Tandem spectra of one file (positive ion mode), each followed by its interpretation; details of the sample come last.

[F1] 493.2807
(60.0815, 56) C3H10N+
(188.0705, 88) C11H10NO2+
(247.1438, 100) C14H19N2O2+
Composition C28H37N4O4+; not identified further. Retention 225 s.

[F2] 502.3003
(70.0658, 40) C4H8N+
(99.0810, 8) C6H11O+
(130.0863, 21) C6H12NO2+
(175.1483, 7) C13H19+
(211.1694, 6) C13H23O2+
(256.1183, 12) C12H18NO5+
(274.1283, 54) C12H20NO6+
(292.1390, 14) C12H22NO7+
(484.2908, 15) C25H42NO8+ (loss of H2O)
(502.3005, 100) C25H44NO9+ precursor
Ion formula probably C25H44NO9+. Retention 234 s.

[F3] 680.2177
(71.0498, 5) C4H7O+
(85.0291, 11) C4H5O2+
(355.0807, 16) C19H15O7+
(372.1075, 100) C19H18NO7+
(534.1613, 6) C25H28NO12+ (loss of C6H10O4)
(680.2114, 7) C31H38NO16+ precursor
Composition C31H38NO16+; not identified further. Retention 236 s.

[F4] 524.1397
(97.0288, 100) C5H5O2+
(106.0292, 5) C6H4NO+
(124.0396, 5) C6H6NO2+
(220.0604, 45) C11H10NO4+
(238.0708, 8) C11H12NO5+
(254.0656, 10) C11H12NO6+
(370.1130, 17) C16H20NO9+ (loss of C7H6O4)
Ion formula probably C23H26NO13+. Retention 241 s.

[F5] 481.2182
(159.0916, 11) C10H11N2+
(188.0706, 61) C11H10NO2+
(205.0971, 61) C11H13N2O2+
(230.0811, 8) C13H12NO3+
(247.1077, 6) C13H15N2O3+
(255.1489, 7) C16H19N2O+
(301.1545, 100) C17H21N2O3+ (loss of C6H12O6)
(319.1650, 54) C17H23N2O4+ (loss of C6H10O5)
(343.1650, 11) C19H23N2O4+ (loss of C4H10O5)
(463.2071, 6) C23H31N2O8+ (loss of H2O)
C23H33N2O9+; most likely C23H32N2O9 as [M+H]+. No structure assigned. Retention 245 s.

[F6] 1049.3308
(85.0289, 11) C4H5O2+
(129.0547, 5) C6H9O3+
(287.0548, 100) C15H11O6+
(433.1130, 30) C21H21O10+
Composition C45H61O28+; not identified further. Retention 248 s.

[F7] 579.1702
(71.0498, 13) C4H7O+
(85.0289, 15) C4H5O2+
(129.0548, 5) C6H9O3+
(255.0649, 7)
(287.0548, 100) C15H11O6+
(433.1131, 9) C21H21O10+ (loss of C6H10O4)
[M+H]+ of Kaempferitrin (C27H30O14); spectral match. CC1OC(Oc2cc(O)c3c(=O)c(OC4OC(C)C(O)C(O)C4O)c(-c4ccc(O)cc4)oc3c2)C(O)C(O)C1O Regioisomers cannot be ruled out by MS2. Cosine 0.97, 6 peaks. Retention 249 s.

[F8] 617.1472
(185.0420, 12) C6H10NaO5+
(309.0370, 11) C15H10NaO6+
(331.0987, 4)
(471.0898, 100) C21H20NaO11+ (loss of C6H10O4)
(617.1475, 64) C27H30NaO15+ precursor
[M+Na]+ of C27H30O15: Kaempferol-3-O-glucoside-7-O-rhamnoside, CC1OC(Oc2cc(O)c3c(=O)c(OC4OC(CO)C(O)C(O)C4O)c(-c4ccc(O)cc4)oc3c2)C(O)C(O)C1O, or an isomer much like it. Retention 251 s.
Candidates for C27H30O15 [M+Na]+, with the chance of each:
  Kaempferol-3-O-glucoside-7-O-rhamnoside, CC1OC(Oc2cc(O)c3c(=O)c(OC4OC(CO)C(O)C(O)C4O)c(-c4ccc(O)cc4)oc3c2)C(O)C(O)C1O (31%)
  kaempferol 3-O-rhamnoside-7-O-glucoside, CC1OC(Oc2c(-c3ccc(O)cc3)oc3cc(OC4OC(CO)C(O)C(O)C4O)cc(O)c3c2=O)C(O)C(O)C1O (11%)
  CC1OC(Oc2cc(O)cc3oc(-c4ccc(O)cc4)c(OC4OC(CO)C(O)C(O)C4O)c(=O)c23)C(O)C(O)C1O (3%)
  other (55%)

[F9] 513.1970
(109.0650, 20) C7H9O+
(118.0864, 11)
(135.0439, 13) C8H7O2+
(137.0596, 25) C8H9O2+
(141.0183, 11) C6H5O4+
(165.0910, 40) C10H13O2+
(203.1063, 14) C13H15O2+
(217.1222, 38) C14H17O2+
(245.1172, 100) C15H17O3+
(337.1642, 46) C18H25O6+ (loss of C6H8O6)
Composition C24H33O12+; not identified further. Retention 255 s.

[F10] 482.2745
(70.0658, 19) C4H8N+
(173.1324, 100) C13H17+
(188.0706, 15) C11H10NO2+
(189.0741, 14)
(191.1429, 62) C13H19O+
(211.0964, 48) C11H15O4+
(274.1281, 15) C12H20NO6+
(292.1389, 45) C12H22NO7+ (loss of C13H18O)
(320.1684, 16)
(482.2762, 90) C25H40NO8+ precursor
Composition C25H40NO8+; not identified further. Retention 257 s.

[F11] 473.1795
(137.0597, 100) C8H9O2+
(161.0597, 26) C10H9O2+
(175.0753, 42) C11H11O2+
(187.0752, 14) C12H11O2+
(207.1381, 13) C13H19O2+
(251.1063, 12) C17H15O2+
(279.1013, 20) C18H15O3+ (loss of C7H14O6)
(291.1016, 18) C19H15O3+ (loss of C6H14O6)
(311.1276, 47) C19H19O4+ (loss of C6H10O5)
(323.1276, 32) C20H19O4+ (loss of C5H10O5)
Composition C25H29O9+; not identified further. Retention 260 s.

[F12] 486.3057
(70.0658, 31) C4H8N+
(107.0859, 5) C8H11+
(121.1013, 9) C9H13+
(130.0863, 24) C6H12NO2+
(135.1168, 5) C10H15+
(177.1641, 16) C13H21+
(256.1174, 7) C12H18NO5+
(274.1282, 31) C12H20NO6+
(292.1388, 25) C12H22NO7+ (loss of C13H22O)
(486.3060, 100) C25H44NO8+ precursor
Ion formula probably C25H44NO8+. Retention 265 s.

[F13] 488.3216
(70.0658, 33) C4H8N+
(127.0391, 4) C6H7O3+
(130.0863, 20) C6H12NO2+
(163.0389, 4) C9H7O3+
(164.0426, 3)
(232.1179, 5) C10H18NO5+
(256.1177, 9) C12H18NO5+
(274.1283, 34) C12H20NO6+
(292.1389, 8) C12H22NO7+ (loss of C13H24O)
(488.3218, 100) C25H46NO8+ precursor
Ion formula probably C25H46NO8+. Retention 270 s.

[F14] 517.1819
(151.0389, 100) C8H7O3+
(159.0916, 20) C10H11N2+
(309.1230, 4)
(355.1285, 21) C19H19N2O5+ (loss of C6H10O5)
C25H29N2O10+; most likely C25H28N2O10 as [M+H]+. No structure assigned. Class: Benzene and substituted derivatives. Retention 271 s.
Candidates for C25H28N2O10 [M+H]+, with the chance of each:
  COc1cc(C(=O)NC(Cc2c[nH]c3ccccc23)C(=O)O)ccc1OC1OC(CO)C(O)C(O)C1O (in silico) (14%)
  other (86%)

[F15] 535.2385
(125.0599, 46) C7H9O2+
(143.0704, 57) C7H11O3+
(187.1116, 45) C13H15O+
(191.1065, 33) C12H15O2+
(205.1220, 56) C13H17O2+
(209.1170, 68) C12H17O3+
(215.1066, 58) C14H15O2+
(233.1171, 67) C14H17O3+
(251.1276, 100) C14H19O4+
(269.1381, 34) C14H21O5+
Ion formula probably C24H39O13+. Retention 278 s.

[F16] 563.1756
(281.0811, 3)
(311.0912, 49) C18H15O5+
(335.0911, 10) C20H15O5+
(365.1018, 16) C21H17O6+ (loss of C6H14O7)
(377.1017, 9)
(395.1122, 25) C22H19O7+ (loss of C5H12O6)
(413.1228, 51) C22H21O8+ (loss of C5H10O5)
(431.1335, 100) C22H23O9+ (loss of C5H8O4)
(563.1753, 23) C27H31O13+ precursor
Composition C27H31O13+; not identified further. Retention 280 s.

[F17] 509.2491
(97.0289, 5) C5H5O2+
(159.0917, 12) C10H11N2+
(188.0706, 34) C11H10NO2+
(205.0971, 67) C11H13N2O2+
(247.1075, 6) C13H15N2O3+
(283.1802, 9) C18H23N2O+
(311.1754, 4) C19H23N2O2+ (loss of C6H14O7)
(329.1858, 100) C19H25N2O3+ (loss of C6H12O6)
(347.1964, 21) C19H27N2O4+ (loss of C6H10O5)
(371.1960, 8) C21H27N2O4+ (loss of C4H10O5)
C25H37N2O9+; most likely C25H36N2O9 as [M+H]+. No structure assigned. Retention 283 s.

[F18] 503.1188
(85.0289, 14) C4H5O2+
(137.0597, 93) C8H9O2+
(161.0596, 17) C10H9O2+
(175.0753, 58) C11H11O2+
(199.0752, 16) C13H11O2+
(255.0649, 100) C15H11O4+
(279.1013, 16) C18H15O3+
(291.1014, 22) C19H15O3+
(311.1276, 30) C19H19O4+ (loss of C5H4O8)
(323.1274, 36) C20H19O4+ (loss of C4H4O8)
Composition C24H23O12+; not identified further. Retention 285 s.

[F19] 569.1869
(107.0494, 100) C7H7O+
(353.1016, 65)
(383.1122, 81)
(395.1120, 69)
(401.1232, 68) C21H21O8+ (loss of C5H12O6)
(407.1121, 41) C23H19O7+ (loss of C3H14O7)
(419.1118, 68) C24H19O7+ (loss of C2H14O7)
(431.1315, 39)
(449.1232, 64) C25H21O8+ (loss of CH12O6)
(467.1335, 44) C25H23O9+ (loss of CH10O5)
C26H33O14+; most likely C26H32O14 as [M+H]+. No structure assigned. Retention 286 s.

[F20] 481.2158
(157.0760, 20) C10H9N2+
(159.0916, 19) C10H11N2+
(175.0866, 34) C10H11N2O+
(203.0814, 100) C11H11N2O2+
(221.0920, 73) C11H13N2O3+
(263.1024, 15) C13H15N2O4+
(289.0528, 84)
(301.1541, 27) C17H21N2O3+ (loss of C6H12O6)
(317.0843, 13)
(319.1648, 91) C17H23N2O4+ (loss of C6H10O5)
C23H33N2O9+; most likely C23H32N2O9 as [M+H]+. No structure assigned. Retention 293 s.

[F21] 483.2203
(227.0519, 1)
(245.0626, 7) C8H14NaO7+
(287.0363, 2) C9H12NaO9+ (loss of C13H24O)
(289.0527, 35) C9H14NaO9+ (loss of C13H22O)
(439.2301, 10) C21H36NaO8+ (loss of CO2)
(483.2200, 100) C22H36NaO10+ precursor
C22H36NaO10+; most likely C22H36O10 as [M+Na]+. No structure assigned. Retention 295 s.

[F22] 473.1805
(85.0289, 19) C4H5O2+
(127.0389, 7) C6H7O3+
(137.0597, 100) C8H9O2+
(145.0647, 14) C10H9O+
(157.0650, 14) C11H9O+
(161.0595, 17) C10H9O2+
(169.0646, 15) C12H9O+
(261.0909, 24) C18H13O2+
(281.1170, 15) C18H17O3+ (loss of C7H12O6)
(293.1172, 23) C19H17O3+ (loss of C6H12O6)
Composition C25H29O9+; not identified further. Retention 295 s.

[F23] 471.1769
(105.0338, 62) C7H5O+
(130.0652, 20) C9H8N+
(159.0917, 65) C10H11N2+
(172.0757, 10) C11H10NO+
(188.0706, 17) C11H10NO2+
(263.1177, 100) C17H15N2O+
(291.1127, 17) C18H15N2O2+ (loss of C6H12O6)
(305.1280, 6) C19H17N2O2+ (loss of C5H10O6)
(309.1231, 69) C18H17N2O3+ (loss of C6H10O5)
(351.1336, 8) C20H19N2O4+ (loss of C4H8O4)
C24H27N2O8+; most likely C24H26N2O8 as [M+H]+. No structure assigned. Retention 299 s.
Candidates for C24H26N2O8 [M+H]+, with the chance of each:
  O=C(NC(Cc1cn(C2OC(CO)C(O)C(O)C2O)c2ccccc12)C(=O)O)c1ccccc1 (in silico) (9%)
  O=C(NC(Cc1c[nH]c2ccccc12)C(=O)OC1OC(CO)C(O)C(O)C1O)c1ccccc1 (in silico) (3%)
  other (88%)

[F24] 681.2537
(137.0597, 100) C8H9O2+
(161.0593, 23) C10H9O2+
(175.0755, 31) C11H11O2+
(187.0755, 18) C12H11O2+
(285.1116, 28) C17H17O4+
(297.1122, 37) C18H17O4+
(335.1270, 28) C21H19O4+
(459.1783, 18) C28H27O6+
(471.1797, 39) C29H27O6+
(540.1970, 51) C29H32O10+•
Composition C36H41O13+; not identified further. Retention 301 s.

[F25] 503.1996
(137.0597, 33) C8H9O2+
(161.0597, 6) C10H9O2+
(163.0754, 7) C10H11O2+
(175.0752, 15) C11H11O2+
(255.0652, 9) C15H11O4+
(291.1008, 7)
(311.1271, 9) C19H19O4+ (loss of C4H13N2NaO5)
(323.1278, 10) C20H19O4+ (loss of C3H13N2NaO5)
(405.1270, 8) C17H22N2NaO8+ (loss of C6H10O)
(503.2000, 100) C23H32N2NaO9+ precursor
C23H32N2NaO9+; most likely C23H32N2O9 as [M+Na]+. No structure assigned. Another ion of the same compound would help confirm this. Retention 303 s.

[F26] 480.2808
(85.0289, 44) C4H5O2+
(105.0185, 100) C3H5O4+
(123.1169, 23) C9H15+
(127.0390, 69) C6H7O3+
(145.0495, 39) C6H9O4+
(179.1793, 50) C13H23+
(197.1899, 51) C13H25O+
(231.0497, 51) C9H11O7+
(249.0605, 29) C9H13O8+
(436.2016, 25)
C22H42NO10+; most likely C22H38O10 as [M+NH4]+. No structure assigned. Retention 305 s.

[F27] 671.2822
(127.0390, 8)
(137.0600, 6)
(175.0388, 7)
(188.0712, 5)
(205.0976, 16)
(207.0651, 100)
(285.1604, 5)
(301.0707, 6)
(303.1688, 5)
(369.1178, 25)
Unknown. Retention 307 s.

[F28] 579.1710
(297.0755, 10) C17H13O5+
(309.0758, 10) C18H13O5+
(327.0860, 80) C18H15O6+
(351.0862, 20) C20H15O6+
(381.0969, 19) C21H17O7+ (loss of C6H14O7)
(393.0968, 10)
(411.1071, 26) C22H19O8+ (loss of C5H12O6)
(429.1179, 62) C22H21O9+ (loss of C5H10O5)
(447.1284, 100) C22H23O10+ (loss of C5H8O4)
(579.1672, 9) C27H31O14+ precursor
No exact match. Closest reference: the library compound, O=c1c(-c2ccc(O)cc2)coc2c(C3OC(CO)C(O)C(OC4OCC(O)C(O)C4O)C3O)c(O)cc(O)c12 ([M+H]+ 565.1552), shifted by +14.0157 (+CH2). Ion C27H31O14+, neutral C27H30O14. Suggests one more CH2 (methylated form or homolog). The link is tentative. Retention 310 s.

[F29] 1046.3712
(163.0389, 100) C9H7O3+
(181.0495, 12) C9H9O4+
(307.0810, 9) C15H15O7+
(325.0915, 22) C15H17O8+
C46H64NO26+; most likely C23H30O13 as [2M+NH4]+. No structure assigned. Another ion of the same compound would help confirm this. Retention 312 s.

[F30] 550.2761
(104.0709, 41) C4H10NO2+
(159.0916, 7) C10H11N2+
(187.0865, 5) C11H11N2O+
(257.1646, 25) C16H21N2O+
(285.1595, 49) C17H21N2O2+
(299.1751, 4) C18H23N2O2+
(301.0704, 58) C16H13O6+
(302.0738, 100)
(327.1701, 9) C19H23N2O3+
(388.2227, 16) C21H30N3O4+ (loss of C6H10O5)
C27H40N3O9+; most likely C27H39N3O9 as [M+H]+. No structure assigned. Retention 312 s.

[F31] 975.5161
(141.0182, 42) C6H5O4+
(145.0495, 28) C6H9O4+
(163.0600, 26) C6H11O5+
(189.1637, 23) C14H21+
(207.1743, 22) C14H23O+
(215.1793, 25) C16H23+
(233.1897, 31) C16H25O+
(421.3462, 84) C30H45O+
(439.3570, 100) C30H47O2+
(457.3672, 27) C30H49O3+
Composition C48H79O20+; not identified further. Retention 313 s.

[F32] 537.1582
(85.0291, 5) C4H5O2+
(127.0394, 4) C6H7O3+
(153.0176, 3)
(213.0732, 47) C8H14NaO5+
(289.0708, 14) C15H13O6+
(347.0737, 27) C15H16NaO8+ (loss of C8H14O5)
(365.0842, 100) C15H18NaO9+ (loss of C8H12O4)
(537.1571, 98) C23H30NaO13+ precursor
C23H30NaO13+; most likely C23H30O13 as [M+Na]+. No structure assigned. Retention 314 s.

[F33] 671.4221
(81.0704, 47) C6H9+
(95.0860, 63) C7H11+
(109.1015, 58) C8H13+
(111.1172, 37) C8H15+
(123.1170, 36) C9H15+
(127.0391, 44) C6H7O3+
(137.1328, 30) C10H17+
(151.1481, 57) C11H19+
(293.2836, 100) C20H37O+
(311.2946, 48) C20H39O2+
C32H63O14+; most likely C32H62O14 as [M+H]+. No structure assigned. Retention 317 s.

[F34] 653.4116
(81.0705, 68) C6H9+
(95.0860, 86) C7H11+
(97.1016, 32) C7H13+
(109.1015, 64) C8H13+
(123.1171, 49) C9H15+
(151.1479, 53) C11H19+
(165.1631, 35) C12H21+
(275.2728, 37) C20H35+
(293.2837, 100) C20H37O+
(311.2948, 32) C20H39O2+
C32H61O13+; most likely C32H60O13 as [M+H]+. No structure assigned. Retention 317 s.

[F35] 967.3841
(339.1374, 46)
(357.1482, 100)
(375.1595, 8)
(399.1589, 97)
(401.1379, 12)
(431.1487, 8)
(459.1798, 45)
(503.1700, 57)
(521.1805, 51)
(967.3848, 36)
No annotation. Retention 320 s.

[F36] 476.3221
(94.0656, 11) C6H8N+
(121.1015, 4)
(260.2372, 20) C18H30N+
(266.2475, 6) C17H32NO+
(278.2477, 100) C18H32NO+ (loss of C6H14O7)
(296.2583, 48) C18H34NO2+ (loss of C6H12O6)
(314.2690, 6) C18H36NO3+ (loss of C6H10O5)
(440.3006, 4)
(458.3113, 16) C24H44NO7+ (loss of H2O)
(476.3228, 13) C24H46NO8+ precursor
C24H46NO8+; most likely C24H45NO8 as [M+H]+. No structure assigned. Retention 323 s.

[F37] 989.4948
(85.0289, 31) C4H5O2+
(129.0547, 20) C6H9O3+
(141.0182, 27) C6H5O4+
(177.1636, 16) C13H21+
(423.3252, 26) C29H43O2+
(439.3217, 19) C29H43O3+
(441.3368, 40) C29H45O3+
(451.3189, 33) C30H43O3+
(469.3311, 100) C30H45O4+
(487.3429, 40) C30H47O5+
Composition C48H77O21+; not identified further. Retention 328 s.

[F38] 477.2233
(128.1073, 10) C7H14NO+
(159.0917, 24) C10H11N2+
(188.0706, 57) C11H10NO2+
(205.0971, 85) C11H13N2O2+
(230.0815, 10) C13H12NO3+
(247.1073, 11) C13H15N2O3+
(269.1644, 26) C17H21N2O+
(315.0864, 90) C17H15O6+ (loss of C7H18N2O2)
(315.1699, 100) C18H23N2O3+ (loss of C6H10O5)
(357.1814, 12) C20H25N2O4+ (loss of C4H8O4)
C24H33N2O8+; most likely C24H32N2O8 as [M+H]+. No structure assigned. Class: Carboxylic acids and derivatives. Retention 329 s.

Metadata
Sample origin: Pueraria montana
Mass spectrometer: Orbitrap Fusion
Study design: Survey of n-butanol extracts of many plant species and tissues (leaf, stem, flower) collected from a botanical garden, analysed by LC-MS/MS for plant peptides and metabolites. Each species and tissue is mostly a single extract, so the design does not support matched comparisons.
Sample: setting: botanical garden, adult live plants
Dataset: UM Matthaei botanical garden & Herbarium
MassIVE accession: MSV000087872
